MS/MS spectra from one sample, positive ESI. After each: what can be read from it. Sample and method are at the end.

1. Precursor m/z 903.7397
(95.0856 19)[C7H11+] (109.1012 14)[C8H13+] (123.1169 11)[C9H15+] (184.0731 11) (263.2366 15)[C18H31O+] (303.2295 11)[C18H32NaO2+] (552.5067 19) (574.4875 13) (575.4973 11)[C35H68NaO4+] (599.5033 79) (600.5061 11) (601.5181 134) (602.5215 17) (621.4843 119) (622.4876 12) (623.5001 176) (624.5052 37) (625.5146 16) (645.4839 12)[C41H66NaO4+] (646.4882 32) (647.4940 20) (903.7395 1000)[precursor]
Likely formula C57H100O6 ([M+Na]+, ion C57H100NaO6+). RT = 69.7 min

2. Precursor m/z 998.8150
(91.0542 556)[C7H7+] (93.0698 356)[C7H9+] (95.0854 570)[C7H11+] (105.0698 420)[C8H9+] (107.0854 255)[C8H11+] (109.1011 409)[C8H13+] (117.0697 437)[C9H9+] (119.0854 535)[C9H11+] (121.1010 315)[C9H13+] (123.1168 244)[C9H15+] (131.0853 724)[C10H11+] (133.1009 381)[C10H13+] (143.0850 255)[C11H11+] (145.1009 425)[C11H13+] (147.1162 246)[C11H15+] (159.1163 351)[C12H15+] (171.1163 247)[C13H15+] (184.0730 306) (201.1631 303)[C15H21+] (651.5329 492)[C43H71O4+] (653.5486 1000)[C43H73O4+] (697.5160 259)[C47H69O4+]
triacylglycerol; TG 62:11; C65H104O6; [M+NH4]+. Sum composition; the individual chains are not resolved. RT = 69.8 min

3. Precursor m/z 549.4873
(93.0699 42)[C7H9+] (95.0856 420)[C7H11+] (97.1012 213)[C7H13+] (107.0855 48)[C8H11+] (109.1011 303)[C8H13+] (111.0805 24)[C7H11O+] (111.1168 113)[C8H15+] (121.1011 194)[C9H13+] (123.1168 197)[C9H15+] (125.1324 26)[C9H17+] (135.1166 192)[C10H15+] (139.1116 27)[C9H15O+] (149.1323 85)[C11H17+] (151.1480 37)[C11H19+] (163.1479 32)[C12H19+] (211.2052 78)[C14H27O+] (219.2103 84)[C16H27+] (237.2209 127)[C16H29O+] (239.2366 94)[C16H31O+] (247.2415 30)[C18H31+] (265.2524 81)[C18H33O+] (549.4867 1000)[precursor]
The ion is C35H65O4+. Likely class: Glycerolipids. RT = 70.1 min

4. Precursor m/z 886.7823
(93.0699 260)[C7H9+] (95.0856 873)[C7H11+] (97.1012 342)[C7H13+] (107.0855 242)[C8H11+] (109.1012 602)[C8H13+] (121.1012 521)[C9H13+] (123.1168 414)[C9H15+] (135.1168 427)[C10H15+] (137.1323 244)[C10H17+] (149.1324 243)[C11H17+] (163.1480 230)[C12H19+] (184.0732 531) (289.2522 260)[C20H33O+] (537.4866 198)[C34H65O4+] (563.5031 1000)[C36H67O4+] (587.5027 594)[C38H67O4+] (589.5185 577)[C38H69O4+] (599.5032 353)[C39H67O4+] (601.5179 696)[C39H69O4+] (613.5188 734)[C40H69O4+] (615.5334 270)[C40H71O4+] (627.5347 219)[C41H71O4+]
Level 3: TG 53:4 | C56H100O6 | [M+NH4]+. RT = 70.2 min

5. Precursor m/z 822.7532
(95.0855 167)[C7H11+] (97.1011 73)[C7H13+] (109.1011 128)[C8H13+] (121.1011 65)[C9H13+] (123.1167 90)[C9H15+] (135.1166 62)[C10H15+] (137.1323 65)[C10H17+] (184.0730 286) (219.2104 52)[C16H27+] (237.2210 87)[C16H29O+] (239.2366 130)[C16H31O+] (313.2729 115)[C19H37O3+] (521.4550 85)[C33H61O4+] (523.4711 198)[C33H63O4+] (549.4865 1000)[C35H65O4+] (551.5025 681)[C35H67O4+] (577.5183 228)[C37H69O4+]
[M+NH4]+ of TG 48:1, C51H96O6 (rule-based lipid annotation). Sum composition; the individual chains are not resolved. RT = 70.3 min

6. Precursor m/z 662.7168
(284.2943 186)[C18H38NO+] (326.3409 49)[C21H44NO+] (340.3570 729)[C22H46NO+] (356.3880 92)[C23H50NO+] (662.7169 1000)[precursor]
Best ion formula, uncertain: C45H92NO+. RT = 70.5 min

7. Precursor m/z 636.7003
(282.3154 123)[C19H40N+] (296.3309 298)[C20H42N+] (300.3257 825)[C19H42NO+] (324.3621 108)[C22H46N+] (328.3570 84)[C21H46NO+] (338.3779 145)[C23H48N+] (352.3933 288)[C24H50N+] (356.3884 628)[C23H50NO+] (618.6906 157)[C43H88N+ loss of H2O] (636.7014 1000)[precursor]
Best ion formula, uncertain: C43H90NO+. RT = 70.6 min

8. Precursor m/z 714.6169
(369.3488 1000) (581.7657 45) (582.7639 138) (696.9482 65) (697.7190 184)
Level 3: CE 22:6 | C49H76O2 | [M+NH4]+. RT = 71.0 min

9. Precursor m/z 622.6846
(282.3154 28)[C19H40N+] (296.3310 116)[C20H42N+] (300.3258 26)[C19H42NO+] (310.3466 101)[C21H44N+] (314.3415 12)[C20H44NO+] (324.3621 44)[C22H46N+] (338.3778 60)[C23H48N+] (352.3934 115)[C24H50N+] (356.3885 26)[C23H50NO+] (366.4093 94)[C25H52N+] (370.4038 11)[C24H52NO+] (380.4251 6)[C26H54N+] (576.6439 87)[C40H82N+ loss of C2H6O] (604.6755 139)[C42H86N+ loss of H2O] (605.6771 8) (622.6857 1000)[precursor]
Likely formula C42H87NO ([M+H]+, ion C42H88NO+). RT = 72.0 min

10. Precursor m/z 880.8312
(95.0855 167)[C7H11+] (97.1012 74)[C7H13+] (109.1012 129)[C8H13+] (111.1169 49)[C8H15+] (123.1167 91)[C9H15+] (137.1323 44)[C10H17+] (184.0731 169) (239.2366 76)[C16H31O+] (267.2678 80)[C18H35O+] (551.5009 65)[C35H67O4+] (579.5334 1000)[C37H71O4+] (607.5648 512)[C39H75O4+]
Lipid: TG 52:0 (C55H106O6, [M+NH4]+). RT = 72.4 min

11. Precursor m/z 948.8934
(95.0856 167)[C7H11+] (97.1013 84)[C7H13+] (109.1012 112)[C8H13+] (111.1169 66)[C8H15+] (121.1011 62)[C9H13+] (123.1167 117)[C9H15+] (135.1166 52)[C10H15+] (137.1322 46)[C10H17+] (184.0732 683)[C9H12O4+•] (202.1229 51)[C13H16NO+] (204.1015 166)[C12H14NO2+] (220.1326 131)[C13H18NO2+] (311.2942 1000)[C20H39O2+] (593.5470 200)[C38H73O4+] (621.5760 51) (633.5801 244)[C41H77O4+] (647.5947 335)[C42H79O4+] (648.6003 69) (649.6064 210) (664.6232 272)[C42H82NO4+] (675.6250 200)[C44H83O4+] (689.6385 46)
Formula only (level 4): ion C60H118NO6+; adduct uncertain. RT = 72.6 min

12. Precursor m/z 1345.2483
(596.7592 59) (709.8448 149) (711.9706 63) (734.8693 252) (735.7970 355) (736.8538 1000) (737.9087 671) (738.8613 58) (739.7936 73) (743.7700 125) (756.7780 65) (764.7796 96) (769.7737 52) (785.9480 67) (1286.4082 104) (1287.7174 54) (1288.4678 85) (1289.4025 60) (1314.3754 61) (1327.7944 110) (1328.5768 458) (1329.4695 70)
Unknown. RT = 72.8 min

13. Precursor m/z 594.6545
(272.2949 276)[C17H38NO+] (282.3156 160)[C19H40N+] (300.3260 1000)[C19H42NO+] (310.3469 694)[C21H44N+] (311.3137 52) (338.3780 118)[C23H48N+] (340.3934 67)[C23H50N+] (352.3936 105)[C24H50N+] (356.3888 110)[C23H50NO+] (394.4411 60)[C27H56N+] (436.4875 71)[C30H62N+] (464.5190 102)[C32H66N+] (506.5655 73)[C35H72N+ loss of C5H12O] (594.6540 689)[precursor]
The ion is C40H84NO+. RT = 73.0 min

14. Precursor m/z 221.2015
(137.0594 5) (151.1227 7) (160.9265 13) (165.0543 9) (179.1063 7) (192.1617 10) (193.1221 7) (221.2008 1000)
No confident match or formula. RT = 81.7 min

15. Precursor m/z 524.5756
(464.4487 106) (465.4292 102) (467.3002 71) (489.5450 86) (506.5655 1000)[C35H72N+ loss of H2O] (507.5614 694) (516.1177 64)
The ion is C35H74NO+. RT = 82.3 min.
Possible structures for C35H73NO [M+H]+ (probability): N-heptadecyl-N-octadecylhydroxylamine, CCCCCCCCCCCCCCCCCCN(O)CCCCCCCCCCCCCCCCC (0.14) | 18-(heptadecylamino)octadecan-7-ol, CCCCCCCCCCCCCCCCCNCCCCCCCCCCCC(O)CCCCCC (0.04) | none of these (0.82)

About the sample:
Source: Homo sapiens
MS platform: LTQ Orbitrap Velos
Preparation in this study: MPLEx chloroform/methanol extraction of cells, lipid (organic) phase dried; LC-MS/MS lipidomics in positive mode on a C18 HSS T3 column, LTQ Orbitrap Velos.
Time: 48 h
Treatment: icMERS-CoV infection
Method: lipidomics LC-MS/MS, HSST3 column, positive mode
Material: primary lung fibroblasts
Title: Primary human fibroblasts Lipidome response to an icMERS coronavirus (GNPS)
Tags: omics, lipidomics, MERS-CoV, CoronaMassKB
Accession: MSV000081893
